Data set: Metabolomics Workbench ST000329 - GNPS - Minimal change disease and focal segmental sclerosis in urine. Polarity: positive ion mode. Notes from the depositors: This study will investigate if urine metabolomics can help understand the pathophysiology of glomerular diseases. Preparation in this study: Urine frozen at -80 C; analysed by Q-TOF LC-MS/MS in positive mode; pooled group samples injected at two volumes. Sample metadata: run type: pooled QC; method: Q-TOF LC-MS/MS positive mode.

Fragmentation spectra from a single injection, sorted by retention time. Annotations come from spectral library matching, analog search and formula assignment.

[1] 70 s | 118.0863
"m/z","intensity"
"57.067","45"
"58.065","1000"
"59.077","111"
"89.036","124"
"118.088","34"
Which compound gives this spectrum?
Composition C5H12NO2+; not identified further. Estimated probability 1.00.
Peak assignments: 58.065 C3H8N+ (C2H4O2 lost)

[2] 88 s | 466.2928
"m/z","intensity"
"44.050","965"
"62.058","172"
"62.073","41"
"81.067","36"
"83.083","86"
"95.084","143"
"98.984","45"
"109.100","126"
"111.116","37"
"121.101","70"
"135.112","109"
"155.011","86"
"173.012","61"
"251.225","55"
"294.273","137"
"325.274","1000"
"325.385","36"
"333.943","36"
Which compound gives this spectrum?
[M+H]+ of LPE 17:1, C22H44NO7P (rule-based lipid annotation).
Peak assignments: 44.050 C2H6N+; 95.084 C7H11+; 98.984 H4O4P+; 121.101 C9H13+; 325.274 C20H37O3+

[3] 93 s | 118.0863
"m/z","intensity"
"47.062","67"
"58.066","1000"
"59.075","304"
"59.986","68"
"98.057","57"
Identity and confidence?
Composition C5H12NO2+; not identified further. Estimated probability 1.00.
Peak assignments: 58.066 C3H8N+ (C2H4O2 lost)

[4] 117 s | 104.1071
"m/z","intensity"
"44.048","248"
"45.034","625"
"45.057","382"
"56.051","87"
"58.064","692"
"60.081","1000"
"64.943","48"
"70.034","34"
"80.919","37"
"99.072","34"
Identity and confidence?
Choline, C5H14NO, [M]+, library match (level 2). SMILES C[N+](C)(C)CCO. Belongs to Organic nitrogen compounds / Organonitrogen compounds.
Peak assignments: 45.034 C2H5O+ (C3H9N lost); 58.064 C3H8N+ dimethyliminium; 60.081 C3H10N+ protonated trimethylamine

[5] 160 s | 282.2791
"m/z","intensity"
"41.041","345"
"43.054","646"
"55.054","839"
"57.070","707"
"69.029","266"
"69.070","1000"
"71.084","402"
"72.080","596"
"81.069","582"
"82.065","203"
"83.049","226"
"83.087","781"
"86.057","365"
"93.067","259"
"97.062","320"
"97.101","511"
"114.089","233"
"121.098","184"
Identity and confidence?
Composition C18H36NO+; not identified further. Estimated probability 1.00.
Peak assignments: 43.054 C3H7+; 55.054 C4H7+; 57.070 C4H9+; 69.070 C5H9+; 71.084 C5H11+; 72.080 C4H10N+; 81.069 C6H9+; 82.065 C5H8N+; 83.049 C5H7O+; 97.101 C7H13+

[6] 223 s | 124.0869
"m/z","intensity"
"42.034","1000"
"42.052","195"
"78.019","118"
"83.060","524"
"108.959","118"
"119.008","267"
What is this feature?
Composition C6H10N3+; not identified further. Likely class: Organonitrogen compounds. Estimated probability 1.00.
Peak assignments: 42.034 C2H4N+ (C4H6N2 lost); 83.060 C4H7N2+ (C2H3N lost)

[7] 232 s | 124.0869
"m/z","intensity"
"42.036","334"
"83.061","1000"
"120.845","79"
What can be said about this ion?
Composition C6H10N3+; not identified further. Estimated probability 0.98.
Peak assignments: 83.061 C4H7N2+ (C2H3N lost)

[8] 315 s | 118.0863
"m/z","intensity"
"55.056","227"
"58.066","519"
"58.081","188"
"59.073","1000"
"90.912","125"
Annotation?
Composition C5H12NO2+; not identified further. Likely class: Carboxylic acids and derivatives. Estimated probability 1.00.
Peak assignments: 58.066 C3H8N+ (C2H4O2 lost)

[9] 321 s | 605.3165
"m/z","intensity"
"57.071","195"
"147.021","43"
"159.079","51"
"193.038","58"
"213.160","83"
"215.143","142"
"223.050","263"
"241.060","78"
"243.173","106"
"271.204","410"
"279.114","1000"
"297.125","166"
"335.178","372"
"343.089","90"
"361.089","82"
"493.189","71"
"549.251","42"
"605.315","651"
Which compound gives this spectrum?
Tentative: Bis (2,4-di-tert-butylphenyl) pentaerythritol diphosphite (C33H50O6P2, [M+H]+), CC(C)(C)c1ccc(OP2OCC3(CO2)COP(Oc2ccc(C(C)(C)C)cc2C(C)(C)C)OC3)c(C(C)(C)C)c1, or a close isomer.
Peak assignments: 159.079 C11H11O+; 215.143 C15H19O+; 243.173 C17H23O+; 271.204 C19H27O+; 605.315 C33H51O6P2+ precursor

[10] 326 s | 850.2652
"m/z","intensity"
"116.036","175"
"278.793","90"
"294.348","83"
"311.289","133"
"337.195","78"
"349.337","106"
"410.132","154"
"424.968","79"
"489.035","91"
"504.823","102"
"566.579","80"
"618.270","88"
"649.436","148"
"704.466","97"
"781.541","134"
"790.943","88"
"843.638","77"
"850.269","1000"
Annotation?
Not annotated.

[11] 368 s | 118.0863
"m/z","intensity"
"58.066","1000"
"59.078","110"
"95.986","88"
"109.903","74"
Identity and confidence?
Composition C5H12NO2+; not identified further. Estimated probability 0.98.
Peak assignments: 58.066 C3H8N+ (C2H4O2 lost)

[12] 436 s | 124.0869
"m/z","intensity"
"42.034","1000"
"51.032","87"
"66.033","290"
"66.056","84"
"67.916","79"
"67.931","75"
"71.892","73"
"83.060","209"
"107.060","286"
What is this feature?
Composition C6H10N3+; not identified further. Estimated probability 1.00.
Peak assignments: 42.034 C2H4N+ (C4H6N2 lost); 66.033 C4H4N+ (C2H6N2 lost); 83.060 C4H7N2+ (C2H3N lost); 107.060 C6H7N2+ (NH3 lost)

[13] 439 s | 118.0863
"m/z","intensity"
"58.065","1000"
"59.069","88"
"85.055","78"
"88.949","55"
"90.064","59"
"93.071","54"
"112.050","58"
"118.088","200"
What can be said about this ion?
Composition C5H12NO2+; not identified further. Estimated probability 0.99.
Peak assignments: 58.065 C3H8N+ (C2H4O2 lost)

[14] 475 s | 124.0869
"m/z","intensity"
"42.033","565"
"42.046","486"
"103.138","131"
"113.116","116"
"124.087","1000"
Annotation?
Ion C6H10N3+, likely [M+H]+ of C6H9N3; structure open. Estimated probability 0.97.
Peak assignments: 42.033 C2H4N+ (C4H6N2 lost); 124.087 C6H10N3+ precursor
Possible structures for C6H9N3 [M+H]+ (probability): 3,3'-Iminobispropanenitrile, N#CCCNCCC#N 49%; benzene-1,3,5-triamine, Nc1cc(N)cc(N)c1 8%; something else 43%

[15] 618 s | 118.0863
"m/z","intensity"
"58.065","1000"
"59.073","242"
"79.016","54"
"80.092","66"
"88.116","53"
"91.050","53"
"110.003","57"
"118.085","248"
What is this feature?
Composition C5H12NO2+; not identified further. Estimated probability 1.00.
Peak assignments: 58.065 C3H8N+ (C2H4O2 lost); 118.085 C5H12NO2+ precursor

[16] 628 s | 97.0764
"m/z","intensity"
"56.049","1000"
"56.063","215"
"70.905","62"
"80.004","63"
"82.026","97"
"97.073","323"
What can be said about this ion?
Composition C5H9N2+; not identified further. Estimated probability 0.93.
Peak assignments: 56.049 C3H6N+ (C2H3N lost)

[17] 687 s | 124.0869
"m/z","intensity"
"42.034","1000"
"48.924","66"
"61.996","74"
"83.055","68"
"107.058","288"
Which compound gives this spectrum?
Ion C6H10N3+, likely [M+H]+ of C6H9N3; structure open. Estimated probability 0.92.
Peak assignments: 42.034 C2H4N+ (C4H6N2 lost)
Possible structures for C6H9N3 [M+H]+ (probability): benzene-1,3,5-triamine, Nc1cc(N)cc(N)c1 30%; benzene-1,2,4-triamine, Nc1ccc(N)c(N)c1 7%; 3,6-dimethylpyrazin-2-amine, Cc1cnc(C)c(N)n1 4%; something else 59%

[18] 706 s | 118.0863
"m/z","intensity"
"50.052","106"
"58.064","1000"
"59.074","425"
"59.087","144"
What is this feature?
Composition C5H12NO2+; not identified further. Estimated probability 1.00.
Peak assignments: 58.064 C3H8N+ (C2H4O2 lost)

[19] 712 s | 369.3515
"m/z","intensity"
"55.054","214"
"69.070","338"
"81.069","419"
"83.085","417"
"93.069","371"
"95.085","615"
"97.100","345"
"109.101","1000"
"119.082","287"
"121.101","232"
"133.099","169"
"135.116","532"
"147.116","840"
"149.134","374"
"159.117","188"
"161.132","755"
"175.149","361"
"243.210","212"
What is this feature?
Composition C27H45+; not identified further. Likely class: Steroids and steroid derivatives. Estimated probability 1.00.
Peak assignments: 55.054 C4H7+; 69.070 C5H9+; 81.069 C6H9+; 83.085 C6H11+; 93.069 C7H9+; 95.085 C7H11+; 97.100 C7H13+; 109.101 C8H13+; 121.101 C9H13+; 135.116 C10H15+; 147.116 C11H15+; 159.117 C12H15+; 161.132 C12H17+; 243.210 C18H27+

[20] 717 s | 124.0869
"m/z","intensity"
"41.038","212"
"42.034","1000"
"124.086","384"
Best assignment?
Ion C6H10N3+, likely [M+H]+ of C6H9N3; structure open. Estimated probability 0.98.
Peak assignments: 41.038 C3H5+ (C3H5N3 lost); 42.034 C2H4N+ (C4H6N2 lost); 124.086 C6H10N3+ precursor
Possible structures for C6H9N3 [M+H]+ (probability): 3,3'-Iminobispropanenitrile, N#CCCNCCC#N 36%; 2,4,6-trimethyl-1,3,5-triazine, Cc1nc(C)nc(C)n1 24%; something else 40%

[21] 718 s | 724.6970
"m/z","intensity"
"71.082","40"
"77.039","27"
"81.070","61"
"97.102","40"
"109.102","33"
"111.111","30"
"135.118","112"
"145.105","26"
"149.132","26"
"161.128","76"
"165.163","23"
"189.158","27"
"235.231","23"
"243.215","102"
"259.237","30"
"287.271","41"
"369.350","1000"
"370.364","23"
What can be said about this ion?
cholesteryl ester; CE 22:1; C49H86O2; [M+NH4]+.
Peak assignments: 81.070 C6H9+; 287.271 C21H35+; 369.350 C27H45+

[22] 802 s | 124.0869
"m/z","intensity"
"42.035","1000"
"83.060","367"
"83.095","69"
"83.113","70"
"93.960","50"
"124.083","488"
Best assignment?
Composition C6H10N3+; not identified further. Likely class: Organonitrogen compounds. Estimated probability 0.95.
Peak assignments: 42.035 C2H4N+ (C4H6N2 lost); 83.060 C4H7N2+ (C2H3N lost)
